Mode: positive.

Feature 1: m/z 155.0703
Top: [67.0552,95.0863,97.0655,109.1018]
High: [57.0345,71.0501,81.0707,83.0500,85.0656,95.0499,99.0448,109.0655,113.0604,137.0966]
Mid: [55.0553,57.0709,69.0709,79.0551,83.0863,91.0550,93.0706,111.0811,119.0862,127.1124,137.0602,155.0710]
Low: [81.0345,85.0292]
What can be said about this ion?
Ion formula C8H11O3+; adduct and structure open. (p = 1.00). tR 11.6 min.
Annotated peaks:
  55.0553 = C4H7+
  57.0345 = C3H5O+ (loss of C5H6O2)
  57.0709 = C4H9+ (loss of C4H2O3)
  67.0552 = C5H7+ (loss of C3H4O3)
  69.0709 = C5H9+ (loss of C3H2O3)
  71.0501 = C4H7O+ (loss of C4H4O2)
  79.0551 = C6H7+ (loss of C2H4O3)
  81.0345 = C5H5O+ (loss of C3H6O2)
  81.0707 = C6H9+ (loss of C2H2O3)
  83.0500 = C5H7O+ (loss of C3H4O2)
  83.0863 = C6H11+ (loss of C2O3)
  85.0292 = C4H5O2+ (loss of C4H6O)
  85.0656 = C5H9O+ (loss of C3H2O2)
  91.0550 = C7H7+ (loss of CH2O2 + H2O)
  93.0706 = C7H9+ (loss of CH2O3)
  95.0499 = C6H7O+ (loss of C2H4O2)
  97.0655 = C6H9O+ (loss of C2H2O2)
  99.0448 = C5H7O2+ (loss of C3H4O)
  109.0655 = C7H9O+ (loss of CH2O2)
  111.0811 = C7H11O+ (loss of CO2)
  113.0604 = C6H9O2+ (loss of C2H2O)
  137.0602 = C8H9O2+ (loss of H2O)
  155.0710 = precursor

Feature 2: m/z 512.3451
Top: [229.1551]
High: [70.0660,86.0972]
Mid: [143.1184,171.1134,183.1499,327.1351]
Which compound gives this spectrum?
C25H46N5O6+; most likely C25H45N5O6 as [M+H]+. No structure assigned. (p = 0.98). tR 11.5 min.
Annotated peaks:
  70.0660 = C4H8N+
  86.0972 = C5H12N+
  143.1184 = C7H15N2O+
  171.1134 = C8H15N2O2+
  183.1499 = C10H19N2O+
  229.1551 = C11H21N2O3+

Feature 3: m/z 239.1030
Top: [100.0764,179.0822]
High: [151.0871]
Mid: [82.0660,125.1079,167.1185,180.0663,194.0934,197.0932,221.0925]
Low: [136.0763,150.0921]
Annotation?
Best ion formula, uncertain: C11H15N2O4+. (p = 0.65). tR 11.5 min.
Annotated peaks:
  82.0660 = C5H8N+
  100.0764 = C5H10NO+
  125.1079 = C7H13N2+
  150.0921 = C9H12NO+ (loss of C2H3NO3)
  151.0871 = C8H11N2O+ (loss of C3H4O3)
  167.1185 = C9H15N2O+ (loss of C2O3)
  179.0822 = C9H11N2O2+ (loss of C2H4O2)
  180.0663 = C9H10NO3+ (loss of C2H5NO)
  197.0932 = C9H13N2O3+ (loss of C2H2O)
  221.0925 = C11H13N2O3+ (loss of H2O)

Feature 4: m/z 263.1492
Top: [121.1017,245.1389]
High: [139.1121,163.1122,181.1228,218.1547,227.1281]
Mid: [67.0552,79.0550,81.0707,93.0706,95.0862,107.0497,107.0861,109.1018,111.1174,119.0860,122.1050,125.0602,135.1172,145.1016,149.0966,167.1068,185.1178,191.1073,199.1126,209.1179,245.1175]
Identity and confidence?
C12H23O6+; most likely C12H22O6 as [M+H]+. No structure assigned. (p = 0.98). tR 11.5 min.
Annotated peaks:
  67.0552 = C5H7+
  79.0550 = C6H7+
  81.0707 = C6H9+
  93.0706 = C7H9+
  95.0862 = C7H11+
  107.0497 = C7H7O+
  107.0861 = C8H11+
  109.1018 = C8H13+
  111.1174 = C8H15+
  119.0860 = C9H11+
  121.1017 = C9H13+
  125.0602 = C7H9O2+
  135.1172 = C10H15+
  139.1121 = C9H15O+
  145.1016 = C11H13+
  149.0966 = C10H13O+
  163.1122 = C11H15O+
  167.1068 = C10H15O2+ (loss of C2H8O4)
  181.1228 = C11H17O2+ (loss of CH6O4)
  185.1178 = C10H17O3+ (loss of C2H6O3)
  191.1073 = C12H15O2+ (loss of H8O4)
  209.1179 = C12H17O3+ (loss of 3 H2O)
  227.1281 = C12H19O4+ (loss of 2 H2O)
  245.1389 = C12H21O5+ (loss of H2O)

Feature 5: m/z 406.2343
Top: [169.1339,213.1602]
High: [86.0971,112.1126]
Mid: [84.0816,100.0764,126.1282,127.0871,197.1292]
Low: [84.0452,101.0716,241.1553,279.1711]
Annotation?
C21H32N3O5+; most likely C21H31N3O5 as [M+H]+. No structure assigned. (p = 0.95). tR 11.6 min.
Annotated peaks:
  84.0816 = C5H10N+
  86.0971 = C5H12N+
  100.0764 = C5H10NO+
  112.1126 = C7H14N+
  126.1282 = C8H16N+
  127.0871 = C6H11N2O+
  169.1339 = C9H17N2O+
  197.1292 = C10H17N2O2+
  213.1602 = C11H21N2O2+
  279.1711 = C15H23N2O3+

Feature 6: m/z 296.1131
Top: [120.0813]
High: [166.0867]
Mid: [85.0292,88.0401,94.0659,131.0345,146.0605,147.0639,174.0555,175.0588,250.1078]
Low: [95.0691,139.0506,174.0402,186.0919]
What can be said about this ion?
C14H18NO6+; most likely C14H17NO6 as [M+H]+. No structure assigned. Class: Carboxylic acids and derivatives. (p = 0.95). tR 11.5 min.
Candidates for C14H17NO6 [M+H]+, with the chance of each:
  O=C(CCC(O)C(=O)O)NC(Cc1ccccc1)C(=O)O (in silico): 20%
  2-[[(1R)-1-carboxy-2-phenylethyl]amino]pentanedioic acid, O=C(O)CCC(NC(Cc1ccccc1)C(=O)O)C(=O)O: 3%
  none of these: 77%
Annotated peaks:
  85.0292 = C4H5O2+
  88.0401 = C3H6NO2+
  94.0659 = C6H8N+
  120.0813 = C8H10N+
  131.0345 = C5H7O4+
  146.0605 = C9H8NO+
  166.0867 = C9H12NO2+
  174.0402 = C6H8NO5+
  174.0555 = C10H8NO2+
  186.0919 = C12H12NO+
  250.1078 = C13H16NO4+ (loss of CH2O2)

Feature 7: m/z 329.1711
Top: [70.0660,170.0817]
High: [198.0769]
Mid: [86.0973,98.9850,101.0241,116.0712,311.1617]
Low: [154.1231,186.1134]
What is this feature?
C15H25N2O6+; most likely C15H24N2O6 as [M+H]+. No structure assigned. Class: Carboxylic acids and derivatives. (p = 0.98). tR 11.5 min.
Annotated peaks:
  70.0660 = C4H8N+
  86.0973 = C5H12N+
  101.0241 = C4H5O3+
  116.0712 = C5H10NO2+
  154.1231 = C9H16NO+
  170.0817 = C8H12NO3+
  186.1134 = C9H16NO3+
  198.0769 = C9H12NO4+
  311.1617 = C15H23N2O5+ (loss of H2O)

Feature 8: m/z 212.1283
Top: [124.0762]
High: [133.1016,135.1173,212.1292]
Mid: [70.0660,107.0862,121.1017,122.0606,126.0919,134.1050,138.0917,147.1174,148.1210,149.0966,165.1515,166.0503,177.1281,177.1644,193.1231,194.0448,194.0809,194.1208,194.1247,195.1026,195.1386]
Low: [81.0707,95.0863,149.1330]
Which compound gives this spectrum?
Ion formula C11H18NO3+; adduct and structure open. (p = 0.93). tR 11.5 min.
Annotated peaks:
  70.0660 = C4H8N+
  81.0707 = C6H9+
  95.0863 = C7H11+
  107.0862 = C8H11+
  121.1017 = C9H13+ (loss of C2H5NO3)
  122.0606 = C7H8NO+ (loss of C4H10O2)
  124.0762 = C7H10NO+ (loss of C4H8O2)
  126.0919 = C7H12NO+ (loss of C4H6O2)
  133.1016 = C10H13+ (loss of CH5NO3)
  135.1173 = C10H15+ (loss of CH3NO3)
  138.0917 = C8H12NO+ (loss of C3H6O2)
  149.0966 = C10H13O+ (loss of CH5NO2)
  195.1026 = C11H15O3+ (loss of NH3)
  212.1292 = precursor

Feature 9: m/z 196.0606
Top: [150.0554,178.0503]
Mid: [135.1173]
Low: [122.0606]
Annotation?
C9H10NO4+; most likely C9H9NO4 as [M+H]+. No structure assigned. (p = 0.96). tR 11.5 min.
Candidates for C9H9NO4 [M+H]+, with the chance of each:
  2-Hydroxy-7-methoxy-2H-1,4-benzoxazin-3(4H)-one, COc1ccc2c(c1)OC(O)C(=O)N2: 33%
  none of these: 67%
Annotated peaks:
  150.0554 = C8H8NO2+ (loss of CH2O2)
  178.0503 = C9H8NO3+ (loss of H2O)

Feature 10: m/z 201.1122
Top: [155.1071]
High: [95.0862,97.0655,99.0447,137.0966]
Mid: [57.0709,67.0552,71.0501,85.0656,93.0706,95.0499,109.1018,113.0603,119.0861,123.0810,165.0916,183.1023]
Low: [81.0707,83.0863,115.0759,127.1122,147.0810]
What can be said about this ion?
C10H17O4+; most likely C10H16O4 as [M+H]+. No structure assigned. (p = 0.81). tR 11.6 min.
Annotated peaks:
  57.0709 = C4H9+
  67.0552 = C5H7+
  71.0501 = C4H7O+
  81.0707 = C6H9+
  85.0656 = C5H9O+
  93.0706 = C7H9+
  95.0499 = C6H7O+
  95.0862 = C7H11+
  97.0655 = C6H9O+
  99.0447 = C5H7O2+
  109.1018 = C8H13+ (loss of C2H4O4)
  113.0603 = C6H9O2+ (loss of C4H8O2)
  119.0861 = C9H11+ (loss of CH6O4)
  123.0810 = C8H11O+ (loss of C2H6O3)
  137.0966 = C9H13O+ (loss of CH2O2 + H2O)
  155.1071 = C9H15O2+ (loss of CH2O2)
  165.0916 = C10H13O2+ (loss of 2 H2O)
  183.1023 = C10H15O3+ (loss of H2O)

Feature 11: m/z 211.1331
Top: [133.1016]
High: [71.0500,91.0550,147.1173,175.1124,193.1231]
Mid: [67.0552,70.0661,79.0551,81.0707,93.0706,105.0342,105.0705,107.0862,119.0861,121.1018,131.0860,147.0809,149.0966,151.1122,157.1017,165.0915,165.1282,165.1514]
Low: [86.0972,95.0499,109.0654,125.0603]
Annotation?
Ion formula C12H19O3+; adduct and structure open. (p = 1.00). tR 11.5 min.
Annotated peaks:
  67.0552 = C5H7+
  71.0500 = C4H7O+
  79.0551 = C6H7+
  81.0707 = C6H9+
  91.0550 = C7H7+
  93.0706 = C7H9+
  95.0499 = C6H7O+
  105.0342 = C7H5O+
  105.0705 = C8H9+
  107.0862 = C8H11+
  109.0654 = C7H9O+
  119.0861 = C9H11+ (loss of C3H8O3)
  121.1018 = C9H13+ (loss of C3H6O3)
  125.0603 = C7H9O2+ (loss of C5H10O)
  131.0860 = C10H11+ (loss of C2H8O3)
  133.1016 = C10H13+ (loss of C2H6O3)
  147.0809 = C10H11O+ (loss of C2H8O2)
  147.1173 = C11H15+ (loss of CH2O2 + H2O)
  149.0966 = C10H13O+ (loss of C2H6O2)
  151.1122 = C10H15O+ (loss of C2H4O2)
  157.1017 = C12H13+ (loss of 3 H2O)
  165.0915 = C10H13O2+ (loss of C2H6O)
  165.1282 = C11H17O+ (loss of CH2O2)
  175.1124 = C12H15O+ (loss of 2 H2O)
  193.1231 = C12H17O2+ (loss of H2O)

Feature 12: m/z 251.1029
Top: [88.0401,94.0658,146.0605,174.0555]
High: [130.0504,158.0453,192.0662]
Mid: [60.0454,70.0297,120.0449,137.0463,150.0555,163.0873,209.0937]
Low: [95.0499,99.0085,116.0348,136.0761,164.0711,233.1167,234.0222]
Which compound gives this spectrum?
[M+H]+ of C12H14N2O4; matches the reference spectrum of CC(=O)NC(CC(=O)c1ccccc1N)C(=O)O. tR 11.6 min.
Annotated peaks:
  60.0454 = C2H6NO+
  70.0297 = C3H4NO+
  88.0401 = C3H6NO2+
  94.0658 = C6H8N+ (*c1ccccc1N)
  95.0499 = C6H7O+
  99.0085 = C4H3O3+
  116.0348 = C4H6NO3+ (*C(NC(C)=O)C(=O)O)
  120.0449 = C7H6NO+ (*C(=O)c1ccccc1N)
  130.0504 = C5H8NO3+ (*CC(NC(C)=O)C(=O)O)
  136.0761 = C8H10NO+ (*CC(=O)c1ccccc1N)
  146.0605 = C9H8NO+
  150.0555 = C8H8NO2+
  158.0453 = C6H8NO4+ (*C(=O)CC(NC(C)=O)C(=O)O)
  163.0873 = C9H11N2O+ (loss of C3H4O3)
  164.0711 = C9H10NO2+ (loss of C3H5NO2)
  174.0555 = C10H8NO2+ (loss of C2H7NO2)
  192.0662 = C10H10NO3+ (*C(CC(=O)c1ccccc1N)C(=O)O)
  209.0937 = C10H13N2O3+ (loss of C2H2O)

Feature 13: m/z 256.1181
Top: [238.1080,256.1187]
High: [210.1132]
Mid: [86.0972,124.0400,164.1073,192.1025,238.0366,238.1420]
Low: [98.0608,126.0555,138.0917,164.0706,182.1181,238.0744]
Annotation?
C12H18NO5+; most likely C12H17NO5 as [M+H]+. No structure assigned. (p = 0.83). tR 11.5 min.
Annotated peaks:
  86.0972 = C5H12N+
  124.0400 = C6H6NO2+
  126.0555 = C6H8NO2+
  164.1073 = C10H14NO+ (loss of C2H4O4)
  182.1181 = C10H16NO2+ (loss of C2H2O3)
  192.1025 = C11H14NO2+ (loss of CH2O2 + H2O)
  210.1132 = C11H16NO3+ (loss of CH2O2)
  238.1080 = C12H16NO4+ (loss of H2O)
  256.1187 = precursor

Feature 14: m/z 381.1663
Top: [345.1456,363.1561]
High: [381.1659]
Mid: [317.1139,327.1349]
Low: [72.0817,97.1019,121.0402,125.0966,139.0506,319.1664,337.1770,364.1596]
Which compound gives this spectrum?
Ion C18H25N2O7+; neutral C18H24N2O7, RDBE 8; structure open. tR 11.4 min.
Annotated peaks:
  121.0402 = C6H5N2O+
  139.0506 = C6H7N2O2+
  317.1139 = C16H17N2O5+ (loss of C2H8O2)
  327.1349 = C18H19N2O4+ (loss of 3 H2O)
  337.1770 = C17H25N2O5+ (loss of CO2)
  345.1456 = C18H21N2O5+ (loss of 2 H2O)
  363.1561 = C18H23N2O6+ (loss of H2O)
  381.1659 = precursor

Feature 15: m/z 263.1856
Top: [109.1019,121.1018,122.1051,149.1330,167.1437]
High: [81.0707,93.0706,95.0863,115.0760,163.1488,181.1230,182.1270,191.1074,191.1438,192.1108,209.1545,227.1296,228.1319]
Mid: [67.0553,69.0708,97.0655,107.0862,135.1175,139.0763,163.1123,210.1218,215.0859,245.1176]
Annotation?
Ion formula C13H27O5+; adduct and structure open. (p = 0.99). tR 11.4 min.
Annotated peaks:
  67.0553 = C5H7+
  69.0708 = C5H9+
  81.0707 = C6H9+
  93.0706 = C7H9+
  95.0863 = C7H11+
  97.0655 = C6H9O+
  107.0862 = C8H11+
  109.1019 = C8H13+
  115.0760 = C6H11O2+
  121.1018 = C9H13+
  135.1175 = C10H15+
  139.0763 = C8H11O2+
  149.1330 = C11H17+
  163.1123 = C11H15O+
  163.1488 = C12H19+
  167.1437 = C11H19O+ (loss of C2H8O4)
  181.1230 = C11H17O2+ (loss of C2H10O3)
  191.1438 = C13H19O+ (loss of H8O4)
  209.1545 = C13H21O2+ (loss of 3 H2O)

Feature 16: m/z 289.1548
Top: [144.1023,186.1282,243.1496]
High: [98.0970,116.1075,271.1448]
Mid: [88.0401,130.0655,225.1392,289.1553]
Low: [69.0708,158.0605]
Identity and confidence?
C16H21N2O3+; most likely C16H20N2O3 as [M+H]+. No structure assigned. (p = 1.00). tR 11.6 min.
Candidates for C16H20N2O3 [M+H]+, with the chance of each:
  CCC(C)C(NCC(=O)c1c[nH]c2ccccc12)C(=O)O (in silico): 15%
  none of these: 85%
Annotated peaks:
  88.0401 = C3H6NO2+
  98.0970 = C6H12N+
  116.1075 = C6H14NO+
  130.0655 = C9H8N+
  144.1023 = C7H14NO2+
  158.0605 = C10H8NO+
  186.1282 = C13H16N+
  225.1392 = C15H17N2+ (loss of CH2O2 + H2O)
  243.1496 = C15H19N2O+ (loss of CH2O2)
  271.1448 = C16H19N2O2+ (loss of H2O)
  289.1553 = precursor

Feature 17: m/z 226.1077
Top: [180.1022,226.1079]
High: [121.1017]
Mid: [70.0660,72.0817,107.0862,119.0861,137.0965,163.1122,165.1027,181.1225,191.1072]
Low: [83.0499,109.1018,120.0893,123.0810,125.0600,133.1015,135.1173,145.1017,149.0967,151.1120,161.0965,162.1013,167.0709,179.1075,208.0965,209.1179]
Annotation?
Best ion formula, uncertain: C11H16NO4+. (p = 0.77). tR 11.6 min.
Annotated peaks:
  70.0660 = C4H8N+
  72.0817 = C4H10N+
  107.0862 = C8H11+
  109.1018 = C8H13+
  119.0861 = C9H11+
  121.1017 = C9H13+
  123.0810 = C8H11O+
  133.1015 = C10H13+ (loss of CH3NO4)
  137.0965 = C9H13O+ (loss of C2H3NO3)
  149.0967 = C10H13O+ (loss of CH3NO3)
  151.1120 = C10H15O+ (loss of CHNO3)
  180.1022 = C10H14NO2+ (loss of CH2O2)
  226.1079 = precursor

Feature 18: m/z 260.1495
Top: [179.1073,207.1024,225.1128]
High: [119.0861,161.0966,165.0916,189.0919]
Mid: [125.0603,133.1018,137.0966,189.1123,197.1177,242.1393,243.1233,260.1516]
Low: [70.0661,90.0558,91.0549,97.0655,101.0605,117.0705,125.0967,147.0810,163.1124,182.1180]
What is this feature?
Ion formula C12H22NO5+; adduct and structure open. (p = 1.00). tR 11.6 min.
Annotated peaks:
  119.0861 = C9H11+
  125.0603 = C7H9O2+
  133.1018 = C10H13+
  137.0966 = C9H13O+
  147.0810 = C10H11O+
  161.0966 = C11H13O+ (loss of CH9NO4)
  165.0916 = C10H13O2+ (loss of C2H9NO3)
  179.1073 = C11H15O2+ (loss of CH7NO3)
  182.1180 = C10H16NO2+ (loss of C2H6O3)
  189.0919 = C12H13O2+ (loss of H9NO3)
  189.1123 = C9H17O4+ (loss of C3H5NO)
  197.1177 = C11H17O3+ (loss of CH5NO2)
  207.1024 = C12H15O3+ (loss of 2 H2O + NH3)
  225.1128 = C12H17O4+ (loss of H2O + NH3)
  242.1393 = C12H20NO4+ (loss of H2O)
  243.1233 = C12H19O5+ (loss of NH3)
  260.1516 = precursor

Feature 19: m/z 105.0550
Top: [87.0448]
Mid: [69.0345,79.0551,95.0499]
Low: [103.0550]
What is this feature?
C4H9O3+; most likely C4H8O3 as [M+H]+. No structure assigned. (p = 0.73). tR 11.6 min.
Annotated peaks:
  69.0345 = C4H5O+ (loss of 2 H2O)
  87.0448 = C4H7O2+ (loss of H2O)

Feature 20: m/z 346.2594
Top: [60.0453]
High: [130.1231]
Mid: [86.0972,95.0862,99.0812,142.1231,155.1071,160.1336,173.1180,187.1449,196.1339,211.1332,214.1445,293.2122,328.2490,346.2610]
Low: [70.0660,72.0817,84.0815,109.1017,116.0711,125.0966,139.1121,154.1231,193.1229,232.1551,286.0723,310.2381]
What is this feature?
Ion C18H36NO5+; neutral C18H35NO5, RDBE 2; structure open. tR 11.4 min.
Annotated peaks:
  60.0453 = C2H6NO+
  84.0815 = C5H10N+
  86.0972 = C5H12N+
  95.0862 = C7H11+
  99.0812 = C6H11O+
  116.0711 = C5H10NO2+
  125.0966 = C8H13O+
  130.1231 = C7H16NO+
  139.1121 = C9H15O+
  142.1231 = C8H16NO+
  155.1071 = C9H15O2+
  160.1336 = C8H18NO2+
  173.1180 = C9H17O3+
  214.1445 = C11H20NO3+
  293.2122 = C18H29O3+ (loss of 2 H2O + NH3)
  310.2381 = C18H32NO3+ (loss of 2 H2O)
  328.2490 = C18H34NO4+ (loss of H2O)
  346.2610 = precursor

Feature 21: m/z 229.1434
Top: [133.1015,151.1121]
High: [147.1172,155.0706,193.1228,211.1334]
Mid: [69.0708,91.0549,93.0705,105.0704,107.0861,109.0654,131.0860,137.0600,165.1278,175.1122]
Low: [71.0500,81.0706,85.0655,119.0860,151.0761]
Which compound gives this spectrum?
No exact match. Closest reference: 12-hydroxyjasmonic acid, O=C(O)CC1CCC(=O)C1CC=CCCO ([M+H]+ 227.1278), shifted by +2.0157 (+H2). Ion C12H21O4+, neutral C12H20O4. The formula is firmer than the structure. tR 11.6 min.
Annotated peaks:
  81.0706 = C6H9+
  85.0655 = C5H9O+
  91.0549 = C7H7+
  93.0705 = C7H9+
  105.0704 = C8H9+
  107.0861 = C8H11+
  109.0654 = C7H9O+
  119.0860 = C9H11+
  131.0860 = C10H11+ (loss of C2H10O4)
  133.1015 = C10H13+ (loss of C2H8O4)
  147.1172 = C11H15+ (loss of CH6O4)
  151.0761 = C9H11O2+ (loss of C3H10O2)
  151.1121 = C10H15O+ (loss of C2H6O3)
  155.0706 = C8H11O3+ (loss of C4H10O)
  165.1278 = C11H17O+ (loss of CH2O2 + H2O)
  175.1122 = C12H15O+ (loss of 3 H2O)
  193.1228 = C12H17O2+ (loss of 2 H2O)
  211.1334 = C12H19O3+ (loss of H2O)

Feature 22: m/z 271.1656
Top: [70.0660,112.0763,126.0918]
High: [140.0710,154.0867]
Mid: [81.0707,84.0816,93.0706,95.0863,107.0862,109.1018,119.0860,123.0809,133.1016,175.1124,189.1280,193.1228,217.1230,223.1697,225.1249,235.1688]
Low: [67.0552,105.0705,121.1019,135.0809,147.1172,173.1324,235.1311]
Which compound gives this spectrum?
C13H23N2O4+; most likely C13H22N2O4 as [M+H]+. No structure assigned. Class: Carboxylic acids and derivatives. (p = 0.95). tR 11.5 min.
Annotated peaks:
  70.0660 = C4H8N+
  81.0707 = C6H9+
  84.0816 = C5H10N+
  93.0706 = C7H9+
  95.0863 = C7H11+
  107.0862 = C8H11+
  109.1018 = C8H13+
  112.0763 = C6H10NO+
  119.0860 = C9H11+
  121.1019 = C9H13+
  123.0809 = C8H11O+
  126.0918 = C7H12NO+
  133.1016 = C10H13+
  140.0710 = C7H10NO2+
  147.1172 = C11H15+
  154.0867 = C8H12NO2+
  175.1124 = C12H15O+ (loss of CH8N2O3)
  193.1228 = C12H17O2+ (loss of CH6N2O2)
  225.1249 = C11H17N2O3+ (loss of C2H6O)

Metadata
Organism or sample type: Mus musculus
Acquired on: Q-Exactive
Study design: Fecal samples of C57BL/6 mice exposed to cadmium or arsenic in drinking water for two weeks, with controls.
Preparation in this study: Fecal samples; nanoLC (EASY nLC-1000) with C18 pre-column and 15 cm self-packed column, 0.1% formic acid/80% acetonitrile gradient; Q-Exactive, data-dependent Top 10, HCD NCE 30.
Run details: method: nanoLC Q-Exactive positive DDA; medium: drinking water; time: 2 weeks exposure; material: feces; strain: C57BL/6
Dataset: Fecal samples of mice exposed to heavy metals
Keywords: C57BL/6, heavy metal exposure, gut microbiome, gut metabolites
